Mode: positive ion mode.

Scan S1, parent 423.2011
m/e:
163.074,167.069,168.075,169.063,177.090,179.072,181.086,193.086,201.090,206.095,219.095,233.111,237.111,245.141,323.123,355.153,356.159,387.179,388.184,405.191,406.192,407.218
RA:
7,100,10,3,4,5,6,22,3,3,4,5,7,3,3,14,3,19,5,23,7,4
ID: Composition C22H31O8+; not identified further. Likely class: Dibenzylbutane lignans. May be an in-source fragment. Estimated probability 1.00. RT 179 s.
Peak assignments: m/z 163.074 C10H11O2+; m/z 167.069 C9H11O3+; m/z 177.090 C11H13O2+; m/z 181.086 C10H13O3+; m/z 193.086 C11H13O3+; m/z 237.111 C13H17O4+; m/z 355.153 C21H23O5+ (CH8O3 lost); m/z 387.179 C22H27O6+ (2 H2O lost); m/z 405.191 C22H29O7+ (H2O lost)

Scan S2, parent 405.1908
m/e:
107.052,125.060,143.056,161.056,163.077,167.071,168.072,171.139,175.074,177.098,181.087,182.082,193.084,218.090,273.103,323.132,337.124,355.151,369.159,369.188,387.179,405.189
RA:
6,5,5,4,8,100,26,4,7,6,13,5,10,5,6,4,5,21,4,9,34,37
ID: Composition C22H29O7+; not identified further. May be an in-source fragment. Estimated probability 0.98. RT 180 s.
Peak assignments: m/z 125.060 C7H9O2+; m/z 167.071 C9H11O3+; m/z 171.139 C10H19O2+; m/z 175.074 C11H11O2+; m/z 181.087 C10H13O3+; m/z 355.151 C21H23O5+ (CH6O2 lost); m/z 387.179 C22H27O6+ (H2O lost); m/z 405.189 C22H29O7+ precursor

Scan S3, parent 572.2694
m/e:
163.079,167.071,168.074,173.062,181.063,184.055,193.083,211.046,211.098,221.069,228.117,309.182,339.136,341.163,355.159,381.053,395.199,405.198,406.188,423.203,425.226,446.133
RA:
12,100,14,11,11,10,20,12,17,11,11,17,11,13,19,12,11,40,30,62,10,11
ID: Composition C27H42NO12+; not identified further. Estimated probability 0.93. RT 181 s.
Peak assignments: m/z 167.071 C9H11O3+; m/z 181.063 C13H9O+; m/z 211.098 C11H15O4+; m/z 309.182 C21H25O2+; m/z 355.159 C14H27O10+; m/z 405.198 C15H33O12+; m/z 406.188 C21H28NO7+

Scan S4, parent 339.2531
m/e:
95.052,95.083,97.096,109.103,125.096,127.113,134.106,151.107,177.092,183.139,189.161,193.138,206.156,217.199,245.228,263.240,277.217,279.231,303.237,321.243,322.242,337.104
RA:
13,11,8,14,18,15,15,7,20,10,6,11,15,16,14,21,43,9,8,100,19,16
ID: Composition C20H35O4+; not identified further. Estimated probability 0.93. RT 371 s.
Peak assignments: m/z 125.096 C8H13O+; m/z 127.113 C8H15O+; m/z 177.092 C11H13O2+; m/z 245.228 C18H29+ (C2H6O4 lost); m/z 277.217 C18H29O2+ (C2H6O2 lost); m/z 279.231 C18H31O2+ (C2H4O2 lost); m/z 321.243 C20H33O3+ (H2O lost)

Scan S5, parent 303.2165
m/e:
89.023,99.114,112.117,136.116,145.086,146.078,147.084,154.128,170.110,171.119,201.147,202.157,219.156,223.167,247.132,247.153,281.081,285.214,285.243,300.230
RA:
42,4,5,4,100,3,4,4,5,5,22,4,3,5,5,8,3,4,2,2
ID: Ion C16H31O5+, likely [M+H]+ of C16H30O5; structure open. Likely class: Fatty Acyls. Estimated probability 0.96. RT 407 s.
Structure candidates for C16H30O5 [M+H]+, most likely first: dibutyl 2-butoxybutanedioate, CCCCOC(=O)CC(OCCCC)C(=O)OCCCC 50%; bis(2-methylpropyl) 2-(2-methylpropoxy)butanedioate, CC(C)COC(=O)CC(OCC(C)C)C(=O)OCC(C)C 15%; none of these 35%
Peak assignments: m/z 89.023 C3H5O3+; m/z 145.086 C7H13O3+; m/z 201.147 C11H21O3+; m/z 223.167 C14H23O2+ (C2H8O3 lost); m/z 247.153 C12H23O5+ (C4H8 lost)

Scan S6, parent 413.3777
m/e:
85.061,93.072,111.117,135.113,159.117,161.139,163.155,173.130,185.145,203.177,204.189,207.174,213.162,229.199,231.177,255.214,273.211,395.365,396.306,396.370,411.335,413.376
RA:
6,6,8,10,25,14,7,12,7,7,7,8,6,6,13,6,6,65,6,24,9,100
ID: Composition C29H49O+; not identified further. Estimated probability 0.98. RT 476 s.
Peak assignments: m/z 111.117 C8H15+; m/z 159.117 C12H15+; m/z 203.177 C15H23+; m/z 207.174 C14H23O+; m/z 213.162 C16H21+; m/z 395.365 C29H47+ (H2O lost); m/z 413.376 C29H49O+ precursor

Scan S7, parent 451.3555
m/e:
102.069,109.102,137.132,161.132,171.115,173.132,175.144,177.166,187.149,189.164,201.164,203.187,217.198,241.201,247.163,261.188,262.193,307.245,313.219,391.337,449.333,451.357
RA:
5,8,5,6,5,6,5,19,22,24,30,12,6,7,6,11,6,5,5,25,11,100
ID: Composition C31H47O2+; not identified further. Estimated probability 0.99. RT 483 s.
Peak assignments: m/z 109.102 C8H13+; m/z 137.132 C10H17+; m/z 161.132 C12H17+; m/z 173.132 C13H17+; m/z 187.149 C14H19+; m/z 189.164 C14H21+; m/z 201.164 C15H21+; m/z 391.337 C29H43+ (C2H4O2 lost); m/z 451.357 C31H47O2+ precursor

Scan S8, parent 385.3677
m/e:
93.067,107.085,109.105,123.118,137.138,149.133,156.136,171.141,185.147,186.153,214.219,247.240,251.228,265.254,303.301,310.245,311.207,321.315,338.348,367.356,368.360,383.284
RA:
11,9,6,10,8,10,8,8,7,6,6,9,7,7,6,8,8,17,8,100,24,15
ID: Composition C24H49O3+; not identified further. Estimated probability 0.92. RT 538 s.
Peak assignments: m/z 107.085 C8H11+; m/z 149.133 C11H17+; m/z 321.315 C22H41O+ (C2H8O2 lost); m/z 367.356 C24H47O2+ (H2O lost)

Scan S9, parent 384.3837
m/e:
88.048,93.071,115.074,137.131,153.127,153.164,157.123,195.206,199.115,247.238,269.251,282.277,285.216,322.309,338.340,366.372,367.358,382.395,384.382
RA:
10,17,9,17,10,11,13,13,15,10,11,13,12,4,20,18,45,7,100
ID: Composition C24H50NO2+; not identified further. Estimated probability 0.96. RT 540 s.
Peak assignments: m/z 93.071 C7H9+; m/z 115.074 C6H11O2+; m/z 137.131 C10H17+; m/z 153.127 C10H17O+; m/z 153.164 C11H21+; m/z 157.123 C9H17O2+; m/z 282.277 C18H36NO+; m/z 322.309 C21H40NO+ (C3H10O lost); m/z 338.340 C22H44NO+ (C2H6O lost); m/z 366.372 C24H48NO+ (H2O lost); m/z 367.358 C24H47O2+ (NH3 lost); m/z 384.382 C24H50NO2+ precursor

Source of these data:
Instrument: maXis
Sample metadata: run type: blank
Project: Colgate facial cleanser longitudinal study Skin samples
